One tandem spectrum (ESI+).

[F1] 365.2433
[81.070, 18.9] <C6H9+>
[93.070, 25.3] <C7H9+>
[95.086, 22.5] <C7H11+>
[99.044, 24.8] <C5H7O2+>
[101.060, 15.3] <C5H9O2+>
[105.070, 20.2] <C8H9+>
[107.086, 29.6] <C8H11+>
[110.097, 30.3] <C7H12N+>
[119.086, 17.7] <C9H11+>
[133.101, 16.0] <C10H13+>
[145.101, 15.5] <C11H13+>
[159.119, 17.5]
[161.132, 100.0] <C12H17+>
[162.136, 16.6]
[287.200, 25.2] <C19H27O2+ (loss of CH6N2O2)>
[305.216, 19.5]
[322.237, 53.7] <C19H32NO3+ (loss of HNCO)>
[365.246, 42.9] <C20H33N2O4+ (precursor)>
-> Formula C20H32N2O4 ([M+H]+), rings plus double bonds: 6. No structure assigned. tR 3.6 min.

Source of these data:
Organism listed for the study: Bike
Acquired on: Q Exactive
Study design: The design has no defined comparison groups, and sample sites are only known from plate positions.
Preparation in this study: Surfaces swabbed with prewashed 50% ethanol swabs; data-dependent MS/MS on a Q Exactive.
Setting: bike and helmet surfaces
Extract: 50% ethanol swab
Material: swab of bike, helmet or lock surface
Data set: Wide MS Course Human Habitat Group 1
MassIVE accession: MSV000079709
